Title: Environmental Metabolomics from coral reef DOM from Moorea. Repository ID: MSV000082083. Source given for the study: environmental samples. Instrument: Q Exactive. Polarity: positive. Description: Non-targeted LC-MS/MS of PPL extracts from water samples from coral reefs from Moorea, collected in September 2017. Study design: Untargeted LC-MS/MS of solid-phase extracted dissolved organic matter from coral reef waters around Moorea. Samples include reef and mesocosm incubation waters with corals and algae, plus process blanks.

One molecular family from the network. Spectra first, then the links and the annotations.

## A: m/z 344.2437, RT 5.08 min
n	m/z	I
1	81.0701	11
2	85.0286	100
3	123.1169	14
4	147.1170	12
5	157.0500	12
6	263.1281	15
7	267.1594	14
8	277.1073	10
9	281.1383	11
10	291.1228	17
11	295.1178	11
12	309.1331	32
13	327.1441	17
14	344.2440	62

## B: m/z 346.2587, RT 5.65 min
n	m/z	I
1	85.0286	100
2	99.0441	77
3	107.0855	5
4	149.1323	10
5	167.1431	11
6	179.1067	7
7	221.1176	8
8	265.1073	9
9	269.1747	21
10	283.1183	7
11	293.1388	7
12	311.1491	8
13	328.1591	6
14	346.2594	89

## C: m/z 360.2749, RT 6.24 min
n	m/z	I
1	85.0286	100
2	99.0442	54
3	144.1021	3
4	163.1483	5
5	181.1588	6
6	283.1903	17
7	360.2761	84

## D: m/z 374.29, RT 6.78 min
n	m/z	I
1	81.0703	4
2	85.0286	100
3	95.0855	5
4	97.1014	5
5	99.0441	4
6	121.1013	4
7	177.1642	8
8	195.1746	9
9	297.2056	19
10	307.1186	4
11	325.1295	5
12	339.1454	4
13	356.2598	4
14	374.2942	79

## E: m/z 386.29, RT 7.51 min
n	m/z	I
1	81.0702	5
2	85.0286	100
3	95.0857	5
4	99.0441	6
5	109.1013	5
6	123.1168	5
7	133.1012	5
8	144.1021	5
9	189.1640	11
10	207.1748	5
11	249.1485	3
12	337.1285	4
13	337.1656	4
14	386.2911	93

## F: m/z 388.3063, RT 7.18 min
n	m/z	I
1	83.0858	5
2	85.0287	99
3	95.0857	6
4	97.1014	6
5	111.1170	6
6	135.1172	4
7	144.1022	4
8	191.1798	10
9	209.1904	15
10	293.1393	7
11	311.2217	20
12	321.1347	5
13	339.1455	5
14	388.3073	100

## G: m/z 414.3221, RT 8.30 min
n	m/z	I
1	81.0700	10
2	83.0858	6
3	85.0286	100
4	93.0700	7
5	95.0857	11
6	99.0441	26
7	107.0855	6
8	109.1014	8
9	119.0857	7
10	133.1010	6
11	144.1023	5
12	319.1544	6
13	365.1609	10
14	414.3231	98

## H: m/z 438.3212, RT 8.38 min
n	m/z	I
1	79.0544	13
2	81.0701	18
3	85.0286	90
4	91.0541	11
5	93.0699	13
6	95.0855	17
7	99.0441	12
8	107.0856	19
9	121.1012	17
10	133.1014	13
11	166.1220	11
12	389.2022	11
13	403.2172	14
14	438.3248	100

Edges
E - C: 26.0151 (+C2H2)
E - D: 12.0000 (+C)
F - E: 2.0163 (+H2)
G - E: 28.0321 (+C2H4)
E - B: 40.0313 (+C3H4)
E - A: 42.0464 (+C3H6)
H - E: 52.0312 (+C4H4)

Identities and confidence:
E: Fragments: 189.1640 C14H21+, 144.1021 C7H14NO2+, 99.0441 C5H7O2+, 85.0286 C4H5O2+. Lipid: CAR 14:1;O (C21H39NO5, [M+H]+).
C: Lipid: CAR 12:0;O (C19H37NO5, [M+H]+). The places of the oxygens and of any double bond are not determined.
D: [M+H]+ of CAR 13:0;O, C20H39NO5 (rule-based lipid annotation). The places of the oxygens and of any double bond are not determined.
F: Fragments are those of a acylcarnitine. Mass fits CAR 14:0;O, C21H41NO5, as [M+H]+.
G: CAR 16:1;O, C23H43NO5, [M+H]+; acylcarnitine by its class-specific fragments.
B: Assigned ions: 269.1747 C15H25O4+, 99.0441 C5H7O2+, 85.0286 C4H5O2+. Lipid: CAR 11:0;O (C18H35NO5, [M+H]+). Only the carbons, unsaturation and extra oxygens of the chain are known.
A: Fragment formulas: 267.1594 C15H23O4+, 157.0500 C7H9O4+, 123.1169 C9H15+, 85.0286 C4H5O2+. Lipid: CAR 11:1;O (C18H33NO5, [M+H]+). Only the carbons, unsaturation and extra oxygens of the chain are known.
H: acylcarnitine; CAR 18:3;O; C25H43NO5; [M+H]+. Only the carbons, unsaturation and extra oxygens of the chain are known.
